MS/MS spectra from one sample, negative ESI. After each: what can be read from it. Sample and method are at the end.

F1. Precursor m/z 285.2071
285.207=1000 <C16H29O4- (precursor)>; 59.014=970 <C2H3O2->; 121.030=681 <C7H5O2->; 87.009=355 <C3H3O3->; 271.813=314; 136.845=280
-> Ion formula C16H29O4-; adduct and structure open. It comes off at 7.0 min. CE 30.

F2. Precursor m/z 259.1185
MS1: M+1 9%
259.119=1000 <C12H19O6- (precursor)>; 87.009=782 <C3H3O3->; 59.014=537 <C2H3O2->; 222.751=131; 80.936=125
-> Ion formula C12H19O6-; adduct and structure open. It comes off at 7.0 min. CE 30.
Candidates for C12H20O6 [M-H]-, with the chance of each: 8-[(2S,4S)-2,4-dihydroxy-3-oxooxolan-2-yl]octanoic acid, O=C(O)CCCCCCCC1(O)OCC(O)C1=O: 0.18 | 2-heptyl-1,3-dioxolane-4,5-dicarboxylic acid, CCCCCCCC1OC(C(=O)O)C(C(=O)O)O1: 0.06 | something else: 0.76

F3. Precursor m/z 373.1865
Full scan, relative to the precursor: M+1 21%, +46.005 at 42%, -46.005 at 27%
59.014=1000 <C2H3O2->; 87.009=144 <C3H3O3->; 232.007=144; 58.957=140; 95.040=139
-> Ion formula C18H29O8-; adduct and structure open. It comes off at 7.0 min. CE 30.

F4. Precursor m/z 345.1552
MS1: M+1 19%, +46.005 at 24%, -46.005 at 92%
59.014=1000 <C2H3O2->; 345.155=363 <C16H25O8- (precursor)>; 113.061=211 <C6H9O2->; 87.009=187 <C3H3O3->; 73.030=166 <C3H5O2->; 300.050=145; 57.035=142 <C3H5O->; 56.016=140
-> Ion formula C16H25O8-; adduct and structure open. It comes off at 7.0 min. CE 30.

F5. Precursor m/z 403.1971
59.014=1000 <C2H3O2->; 113.061=414 <C6H9O2->; 97.066=406 <C6H9O->; 343.216=300; 99.045=286 <C5H7O2->; 87.009=274 <C3H3O3->
-> Ion formula C19H31O9-; adduct and structure open. It comes off at 7.0 min. CE 30.

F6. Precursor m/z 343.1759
59.014=1000 <C2H3O2->; 87.008=406 <C3H3O3->; 99.045=306 <C5H7O2->
-> Ion formula C17H27O7-; adduct and structure open. It comes off at 7.0 min. CE 30.

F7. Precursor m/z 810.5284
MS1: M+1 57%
275.202=1000 <C18H27O2->; 253.217=683 <C16H29O2->; 736.498=226; 639.187=143; 303.233=141 <C20H31O2->; 96.970=115 <H2O4P->
-> C44H77NO10P-; most likely C42H74NO8P as [M+CH3COO]-. No structure assigned. Class: Glycerophospholipids. It comes off at 7.0 min. CE 30.

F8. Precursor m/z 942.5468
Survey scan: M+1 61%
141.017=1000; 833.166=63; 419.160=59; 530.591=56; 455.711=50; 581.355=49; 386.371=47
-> No confident match or formula. It comes off at 7.0 min. CE 30.

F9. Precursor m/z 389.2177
59.014=1000 <C2H3O2->; 87.009=160 <C3H3O3->; 99.045=120 <C5H7O2->; 104.946=64; 204.138=64
-> Ion formula C19H33O8-; adduct and structure open. It comes off at 7.0 min. CE 30.

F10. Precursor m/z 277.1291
59.014=1000 <C2H3O2->; 217.109=785 <C10H17O5- loss of C2H4O2>; 177.861=370; 138.040=364
-> Ion formula C12H21O7-; adduct and structure open. It comes off at 7.0 min. CE 30.

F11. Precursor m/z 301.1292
59.014=1000 <C2H3O2->; 87.009=314 <C3H3O3->; 87.045=312 <C4H7O2->; 99.045=234 <C5H7O2->; 97.067=199 <C6H9O->; 68.915=195; 78.011=184
-> Ion formula C14H21O7-; adduct and structure open. It comes off at 7.0 min. CE 30.

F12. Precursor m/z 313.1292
59.014=1000 <C2H3O2->; 91.022=441; 313.129=308 <C15H21O7- (precursor)>; 73.029=272 <C3H5O2->; 107.080=270; 74.931=221
-> Ion formula C15H21O7-; adduct and structure open. This ion alone may not settle the call. It comes off at 7.0 min. CE 30.

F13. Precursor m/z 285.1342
59.014=1000 <C2H3O2->; 87.009=576 <C3H3O3->; 267.197=410; 273.265=380
-> Ion formula C14H21O6-; adduct and structure open. It comes off at 7.0 min. CE 30.

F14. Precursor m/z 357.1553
59.014=1000 <C2H3O2->; 87.009=634 <C3H3O3->; 143.072=366 <C7H11O3->; 353.754=256; 154.802=249; 327.880=246
-> Ion formula C17H25O8-; adduct and structure open. It comes off at 7.0 min. CE 30.

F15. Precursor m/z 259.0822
87.009=1000 <C3H3O3->; 59.014=582 <C2H3O2->; 99.045=278 <C5H7O2->; 73.029=226 <C3H5O2->; 111.083=146; 143.072=145 <C7H11O3->; 113.061=141 <C6H9O2->; 58.897=120; 112.007=108
-> Ion formula C11H15O7-; adduct and structure open. It comes off at 7.0 min. CE 30.

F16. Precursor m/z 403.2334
59.014=1000 <C2H3O2->; 87.009=225 <C3H3O3->; 97.066=220 <C6H9O->; 57.034=201 <C3H5O->; 310.788=172; 336.054=170; 334.096=166
-> Ion formula C20H35O8-; adduct and structure open. It comes off at 7.0 min. CE 30.

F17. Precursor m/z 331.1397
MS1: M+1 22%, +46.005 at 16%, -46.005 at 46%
59.014=1000 <C2H3O2->; 271.119=160 <C13H19O6- loss of C2H4O2>; 87.009=88 <C3H3O3->; 113.061=81 <C6H9O2->; 181.098=80; 190.040=76; 100.858=70; 275.193=69
-> Ion formula C15H23O8-; adduct and structure open. It comes off at 7.0 min. CE 30.

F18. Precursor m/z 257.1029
257.104=1000 <C12H17O6- (precursor)>; 87.009=789 <C3H3O3->; 153.093=461 <C9H13O2->; 57.035=427 <C3H5O->; 59.014=385 <C2H3O2->; 213.114=382; 239.095=370; 87.045=319 <C4H7O2->
-> Ion formula C12H17O6-; adduct and structure open. It comes off at 7.0 min. CE 30.

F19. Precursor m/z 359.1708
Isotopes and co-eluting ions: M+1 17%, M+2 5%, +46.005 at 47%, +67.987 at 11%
59.014=1000 <C2H3O2->; 87.009=196 <C3H3O3->; 148.870=140; 58.930=128; 213.205=117
-> Ion formula C17H27O8-; adduct and structure open. It comes off at 7.0 min. CE 30.

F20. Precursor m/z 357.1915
59.014=1000 <C2H3O2->; 357.190=447 <C18H29O7- (precursor)>; 87.009=342 <C3H3O3->; 143.072=317 <C7H11O3->; 76.895=243; 221.074=199
-> Ion formula C18H29O7-; adduct and structure open. It comes off at 7.0 min. CE 30.

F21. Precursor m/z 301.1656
59.014=1000 <C2H3O2->; 301.168=348 <C15H25O6- (precursor)>; 87.009=270 <C3H3O3->; 94.974=205; 97.066=168 <C6H9O->
-> Ion formula C15H25O6-; adduct and structure open. It comes off at 7.0 min. CE 30.

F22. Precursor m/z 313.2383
59.014=1000 <C2H3O2->; 313.239=586 <C18H33O4- (precursor)>; 91.022=231; 309.932=204; 87.009=202 <C3H3O3->; 116.150=168
-> Ion formula C18H33O4-; adduct and structure open. It comes off at 7.0 min. CE 30.

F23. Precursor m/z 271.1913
271.193=1000 <C15H27O4- (precursor)>; 59.014=613 <C2H3O2->; 87.009=567 <C3H3O3->
-> Ion formula C15H27O4-; adduct and structure open. It comes off at 7.1 min. CE 30.

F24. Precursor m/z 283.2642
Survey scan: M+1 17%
283.264=1000 <C18H35O2- (precursor)>; 83.050=9 <C5H7O->; 99.045=8 <C5H7O2->; 201.026=6
-> Ion formula C18H35O2-; adduct and structure open. Possibly formed in the source. It comes off at 7.1 min. CE 30.

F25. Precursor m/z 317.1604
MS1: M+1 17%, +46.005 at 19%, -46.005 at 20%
59.014=1000 <C2H3O2->; 99.045=506 <C5H7O2->; 317.159=224 <C15H25O7- (precursor)>; 87.009=221 <C3H3O3->; 113.061=169 <C6H9O2->; 57.035=132 <C3H5O->; 257.142=114; 95.050=106 <C6H7O->; 259.119=103 <C12H19O6- loss of C3H6O>
-> Ion formula C15H25O7-; adduct and structure open. It comes off at 7.1 min. CE 30.

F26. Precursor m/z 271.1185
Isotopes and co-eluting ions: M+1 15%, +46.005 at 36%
271.119=1000 <C13H19O6- (precursor)>; 183.103=345 <C10H15O3- loss of C3H4O3>; 87.008=311 <C3H3O3->; 227.126=276; 59.014=265 <C2H3O2->; 87.045=219 <C4H7O2->
-> Ion formula C13H19O6-; adduct and structure open. It comes off at 7.1 min. CE 30.

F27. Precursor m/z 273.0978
59.014=1000 <C2H3O2->; 213.076=940 <C10H13O5- loss of C2H4O2>; 273.099=579 <C12H17O7- (precursor)>; 87.009=493 <C3H3O3->; 165.140=211; 80.904=184
-> Ion formula C12H17O7-; adduct and structure open. It comes off at 7.1 min. CE 30.

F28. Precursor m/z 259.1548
87.009=1000 <C3H3O3->; 59.014=593 <C2H3O2->; 259.155=573 <C13H23O5- (precursor)>; 143.071=205 <C7H11O3->; 73.030=176 <C3H5O2->; 99.045=168 <C5H7O2->; 70.916=138; 180.872=119
-> Ion formula C13H23O5-; adduct and structure open. It comes off at 7.1 min. CE 30.

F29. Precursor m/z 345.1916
59.014=1000 <C2H3O2->; 87.009=324 <C3H3O3->; 57.034=201 <C3H5O->; 113.061=188 <C6H9O2->; 218.093=160; 177.047=152; 153.094=145
-> Ion formula C17H29O7-; adduct and structure open. It comes off at 7.1 min. CE 30.

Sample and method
Species: Caenorhabditis elegans
Acquired on: Thermo Orbitrap ID-X Tribrid
Study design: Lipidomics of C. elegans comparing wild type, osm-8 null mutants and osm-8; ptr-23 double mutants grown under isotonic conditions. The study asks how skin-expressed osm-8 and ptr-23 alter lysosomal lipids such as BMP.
Genotype: osm-8(dr170) mutant
Method: negative mode lipidomics, C18
Material: whole worms (day 1 adults)
Medium: NGM plates with OP50, 51 mM NaCl
Time: day 1 adult
Project: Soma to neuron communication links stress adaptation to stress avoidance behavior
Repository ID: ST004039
